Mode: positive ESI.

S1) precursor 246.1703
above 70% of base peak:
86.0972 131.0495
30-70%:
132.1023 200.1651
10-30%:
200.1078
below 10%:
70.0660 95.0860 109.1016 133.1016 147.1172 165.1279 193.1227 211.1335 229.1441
The ion is C12H24NO4+. Likely class: Carboxylic acids and derivatives. Elutes at 12.3 min.
Fragment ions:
- 70.0660 = C4H8N+
- 86.0972 = C5H12N+
- 95.0860 = C7H11+
- 109.1016 = C8H13+
- 131.0495 = C9H7O+
- 132.1023 = C6H14NO2+
- 133.1016 = C10H13+
- 147.1172 = C11H15+
- 165.1279 = C11H17O+
- 193.1227 = C12H17O2+
- 200.1651 = C11H22NO2+
- 211.1335 = C12H19O3+
- 229.1441 = C12H21O4+

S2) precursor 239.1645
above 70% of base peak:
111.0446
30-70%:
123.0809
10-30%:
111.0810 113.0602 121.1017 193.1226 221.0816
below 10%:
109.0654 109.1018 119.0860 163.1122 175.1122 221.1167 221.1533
The ion is C14H23O3+. Elutes at 12.3 min.
Fragment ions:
- 109.0654 = C7H9O+
- 109.1018 = C8H13+
- 111.0446 = C6H7O2+
- 111.0810 = C7H11O+
- 113.0602 = C6H9O2+
- 119.0860 = C9H11+
- 121.1017 = C9H13+
- 123.0809 = C8H11O+
- 163.1122 = C11H15O+
- 175.1122 = C12H15O+
- 193.1226 = C12H17O2+

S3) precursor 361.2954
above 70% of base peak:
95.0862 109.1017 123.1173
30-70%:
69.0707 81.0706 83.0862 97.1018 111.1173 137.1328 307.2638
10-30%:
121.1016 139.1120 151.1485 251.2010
Level 3: related to the [M+H]+ ion of 13,14-dihydro Prostaglandin F1-alpha, CCCCCC(O)CCC1C(O)CC(O)C1CCCCCCC(=O)O, with +H2 (+2.0157 Da). Ion C20H41O5+, neutral C20H40O5. The scaffold is a hypothesis. Elutes at 12.3 min.
Fragment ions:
- 69.0707 = C5H9+
- 81.0706 = C6H9+
- 83.0862 = C6H11+
- 95.0862 = C7H11+
- 97.1018 = C7H13+
- 109.1017 = C8H13+
- 111.1173 = C8H15+
- 121.1016 = C9H13+
- 123.1173 = C9H15+
- 137.1328 = C10H17+
- 151.1485 = C11H19+
- 307.2638 = C20H35O2+

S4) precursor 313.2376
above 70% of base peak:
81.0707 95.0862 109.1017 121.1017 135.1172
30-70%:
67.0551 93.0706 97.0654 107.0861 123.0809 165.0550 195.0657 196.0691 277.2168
The ion is C18H33O4+. Elutes at 12.3 min.
Fragment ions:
- 67.0551 = C5H7+
- 81.0707 = C6H9+
- 93.0706 = C7H9+
- 95.0862 = C7H11+
- 97.0654 = C6H9O+
- 107.0861 = C8H11+
- 109.1017 = C8H13+
- 121.1017 = C9H13+
- 123.0809 = C8H11O+
- 135.1172 = C10H15+
- 277.2168 = C18H29O2+

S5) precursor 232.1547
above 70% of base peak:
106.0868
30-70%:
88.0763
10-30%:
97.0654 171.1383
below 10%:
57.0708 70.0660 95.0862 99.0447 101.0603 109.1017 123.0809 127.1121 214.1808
The ion is C11H22NO4+. Elutes at 12.3 min.
Fragment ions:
- 97.0654 = C6H9O+
- 99.0447 = C5H7O2+
- 171.1383 = C10H19O2+

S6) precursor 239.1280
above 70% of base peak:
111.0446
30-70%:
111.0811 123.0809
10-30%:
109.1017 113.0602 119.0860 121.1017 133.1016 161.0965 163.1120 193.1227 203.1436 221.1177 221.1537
The ion is C13H19O4+. Elutes at 12.2 min.
Fragment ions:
- 109.1017 = C8H13+
- 111.0446 = C6H7O2+
- 111.0811 = C7H11O+
- 113.0602 = C6H9O2+
- 119.0860 = C9H11+
- 121.1017 = C9H13+
- 123.0809 = C8H11O+
- 133.1016 = C10H13+
- 161.0965 = C11H13O+
- 163.1120 = C11H15O+
- 193.1227 = C12H17O2+
- 221.1177 = C13H17O3+

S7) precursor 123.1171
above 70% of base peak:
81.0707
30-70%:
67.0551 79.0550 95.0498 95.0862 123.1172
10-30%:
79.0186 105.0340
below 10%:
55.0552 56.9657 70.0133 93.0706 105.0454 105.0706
The ion is C9H15+. Elutes at 12.3 min.
Fragment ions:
- 55.0552 = C4H7+
- 67.0551 = C5H7+
- 79.0550 = C6H7+
- 81.0707 = C6H9+
- 93.0706 = C7H9+
- 95.0862 = C7H11+
- 123.1172 = precursor

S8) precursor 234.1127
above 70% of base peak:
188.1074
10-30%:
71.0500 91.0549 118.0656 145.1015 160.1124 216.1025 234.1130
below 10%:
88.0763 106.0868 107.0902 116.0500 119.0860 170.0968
C13H16NO3+; most likely C13H15NO3 as [M+H]+. No structure assigned. Elutes at 12.3 min.
Fragment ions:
- 71.0500 = C4H7O+
- 88.0763 = C4H10NO+
- 91.0549 = C7H7+
- 116.0500 = C8H6N+
- 118.0656 = C8H8N+
- 119.0860 = C9H11+
- 145.1015 = C11H13+
- 160.1124 = C11H14N+
- 170.0968 = C12H12N+
- 188.1074 = C12H14NO+
- 216.1025 = C13H14NO2+
- 234.1130 = precursor

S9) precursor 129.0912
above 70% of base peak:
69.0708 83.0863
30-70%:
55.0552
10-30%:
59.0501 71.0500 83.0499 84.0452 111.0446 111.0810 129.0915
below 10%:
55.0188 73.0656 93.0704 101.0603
C7H13O2+; most likely C7H12O2 as [M+H]+. No structure assigned. Elutes at 12.3 min.
Fragment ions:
- 55.0188 = C3H3O+
- 55.0552 = C4H7+
- 59.0501 = C3H7O+
- 69.0708 = C5H9+
- 71.0500 = C4H7O+
- 73.0656 = C4H9O+
- 83.0499 = C5H7O+
- 83.0863 = C6H11+
- 93.0704 = C7H9+
- 101.0603 = C5H9O2+
- 111.0810 = C7H11O+
- 129.0915 = precursor

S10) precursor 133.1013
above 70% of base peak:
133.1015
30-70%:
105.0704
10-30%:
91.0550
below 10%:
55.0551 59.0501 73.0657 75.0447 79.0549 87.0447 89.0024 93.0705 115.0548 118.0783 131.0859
The ion is C10H13+. Elutes at 12.3 min.
Fragment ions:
- 79.0549 = C6H7+
- 91.0550 = C7H7+
- 93.0705 = C7H9+
- 105.0704 = C8H9+
- 133.1015 = precursor

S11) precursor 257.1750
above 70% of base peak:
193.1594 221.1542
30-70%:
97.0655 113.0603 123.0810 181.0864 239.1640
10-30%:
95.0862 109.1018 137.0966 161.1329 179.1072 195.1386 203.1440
The ion is C14H25O4+. Elutes at 12.2 min.
Fragment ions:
- 95.0862 = C7H11+
- 97.0655 = C6H9O+
- 109.1018 = C8H13+
- 113.0603 = C6H9O2+
- 123.0810 = C8H11O+
- 137.0966 = C9H13O+
- 161.1329 = C12H17+
- 179.1072 = C11H15O2+
- 193.1594 = C13H21O+
- 195.1386 = C12H19O2+
- 203.1440 = C14H19O+
- 221.1542 = C14H21O2+
- 239.1640 = C14H23O3+

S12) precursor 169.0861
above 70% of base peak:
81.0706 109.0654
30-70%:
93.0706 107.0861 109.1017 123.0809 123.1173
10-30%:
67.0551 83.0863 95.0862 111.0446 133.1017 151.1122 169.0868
The ion is C9H13O3+. Elutes at 12.3 min.
Fragment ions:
- 67.0551 = C5H7+
- 81.0706 = C6H9+
- 83.0863 = C6H11+
- 93.0706 = C7H9+
- 95.0862 = C7H11+
- 107.0861 = C8H11+
- 109.0654 = C7H9O+
- 111.0446 = C6H7O2+
- 123.0809 = C8H11O+
- 169.0868 = precursor

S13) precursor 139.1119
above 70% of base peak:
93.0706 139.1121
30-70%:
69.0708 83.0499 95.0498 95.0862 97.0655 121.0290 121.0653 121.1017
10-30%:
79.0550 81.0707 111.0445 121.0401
The ion is C9H15O+. Elutes at 12.2 min.
Fragment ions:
- 69.0708 = C5H9+
- 79.0550 = C6H7+
- 81.0707 = C6H9+
- 83.0499 = C5H7O+
- 93.0706 = C7H9+
- 95.0498 = C6H7O+
- 95.0862 = C7H11+
- 97.0655 = C6H9O+
- 121.1017 = C9H13+
- 139.1121 = precursor

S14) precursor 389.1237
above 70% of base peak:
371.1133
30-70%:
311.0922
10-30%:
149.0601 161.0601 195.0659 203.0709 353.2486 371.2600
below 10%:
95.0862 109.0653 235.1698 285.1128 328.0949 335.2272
C20H21O8+; most likely C20H20O8 as [M+H]+. No structure assigned. Elutes at 12.2 min.
Fragment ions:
- 95.0862 = C7H11+
- 109.0653 = C7H9O+
- 149.0601 = C9H9O2+
- 161.0601 = C10H9O2+
- 195.0659 = C10H11O4+
- 203.0709 = C12H11O3+
- 285.1128 = C17H17O4+
- 311.0922 = C18H15O5+
- 371.1133 = C20H19O7+

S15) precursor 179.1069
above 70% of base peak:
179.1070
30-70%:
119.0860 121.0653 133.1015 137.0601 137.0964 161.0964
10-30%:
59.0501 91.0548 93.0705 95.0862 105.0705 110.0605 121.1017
The ion is C11H15O2+. Elutes at 12.3 min.
Fragment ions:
- 59.0501 = C3H7O+
- 91.0548 = C7H7+
- 93.0705 = C7H9+
- 95.0862 = C7H11+
- 105.0705 = C8H9+
- 119.0860 = C9H11+
- 121.0653 = C8H9O+
- 121.1017 = C9H13+
- 133.1015 = C10H13+
- 137.0601 = C8H9O2+
- 137.0964 = C9H13O+
- 161.0964 = C11H13O+
- 179.1070 = precursor

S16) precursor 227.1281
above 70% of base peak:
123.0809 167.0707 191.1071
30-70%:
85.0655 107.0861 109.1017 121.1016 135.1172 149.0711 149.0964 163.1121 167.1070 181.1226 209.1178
The ion is C12H19O4+. Elutes at 12.2 min.
Fragment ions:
- 85.0655 = C5H9O+
- 107.0861 = C8H11+
- 109.1017 = C8H13+
- 121.1016 = C9H13+
- 123.0809 = C8H11O+
- 135.1172 = C10H15+
- 149.0964 = C10H13O+
- 163.1121 = C11H15O+
- 167.0707 = C9H11O3+
- 167.1070 = C10H15O2+
- 181.1226 = C11H17O2+
- 191.1071 = C12H15O2+
- 209.1178 = C12H17O3+

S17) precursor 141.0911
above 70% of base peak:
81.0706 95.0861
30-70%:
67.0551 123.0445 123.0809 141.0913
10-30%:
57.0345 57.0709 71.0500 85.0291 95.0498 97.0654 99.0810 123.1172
C8H13O2+; most likely C8H12O2 as [M+H]+. No structure assigned. Elutes at 12.2 min.
Fragment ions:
- 57.0345 = C3H5O+
- 57.0709 = C4H9+
- 67.0551 = C5H7+
- 71.0500 = C4H7O+
- 81.0706 = C6H9+
- 85.0291 = C4H5O2+
- 95.0498 = C6H7O+
- 95.0861 = C7H11+
- 97.0654 = C6H9O+
- 99.0810 = C6H11O+
- 123.0809 = C8H11O+
- 141.0913 = precursor

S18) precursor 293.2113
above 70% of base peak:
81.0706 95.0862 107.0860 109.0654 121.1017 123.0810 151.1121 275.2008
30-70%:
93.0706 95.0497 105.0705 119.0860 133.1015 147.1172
The ion is C18H29O3+. Likely class: Fatty Acyls. Elutes at 12.2 min.
Fragment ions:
- 81.0706 = C6H9+
- 93.0706 = C7H9+
- 95.0497 = C6H7O+
- 95.0862 = C7H11+
- 105.0705 = C8H9+
- 107.0860 = C8H11+
- 109.0654 = C7H9O+
- 119.0860 = C9H11+
- 121.1017 = C9H13+
- 123.0810 = C8H11O+
- 133.1015 = C10H13+
- 147.1172 = C11H15+
- 151.1121 = C10H15O+
- 275.2008 = C18H27O2+

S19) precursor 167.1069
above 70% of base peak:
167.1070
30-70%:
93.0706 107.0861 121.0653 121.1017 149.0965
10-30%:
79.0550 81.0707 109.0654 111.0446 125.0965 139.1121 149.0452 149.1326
C10H15O2+; most likely C10H14O2 as [M+H]+. No structure assigned. Elutes at 12.3 min.
Fragment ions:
- 79.0550 = C6H7+
- 81.0707 = C6H9+
- 93.0706 = C7H9+
- 107.0861 = C8H11+
- 109.0654 = C7H9O+
- 111.0446 = C6H7O2+
- 121.0653 = C8H9O+
- 121.1017 = C9H13+
- 125.0965 = C8H13O+
- 139.1121 = C9H15O+
- 149.0965 = C10H13O+
- 167.1070 = precursor

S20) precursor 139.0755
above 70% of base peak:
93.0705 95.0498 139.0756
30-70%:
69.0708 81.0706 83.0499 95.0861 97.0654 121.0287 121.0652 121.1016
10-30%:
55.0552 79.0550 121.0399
C8H11O2+; most likely C8H10O2 as [M+H]+. No structure assigned. Elutes at 12.3 min.
Fragment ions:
- 55.0552 = C4H7+
- 69.0708 = C5H9+
- 79.0550 = C6H7+
- 81.0706 = C6H9+
- 83.0499 = C5H7O+
- 93.0705 = C7H9+
- 95.0498 = C6H7O+
- 95.0861 = C7H11+
- 97.0654 = C6H9O+
- 121.0652 = C8H9O+
- 139.0756 = precursor

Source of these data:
Sample origin: Mus musculus
Mass spectrometer: Q-Exactive
Study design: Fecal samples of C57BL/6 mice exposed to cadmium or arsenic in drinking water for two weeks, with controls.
Strain: C57BL/6
Material: feces
Time: 2 weeks exposure
Medium: drinking water
Method: nanoLC Q-Exactive positive DDA
Data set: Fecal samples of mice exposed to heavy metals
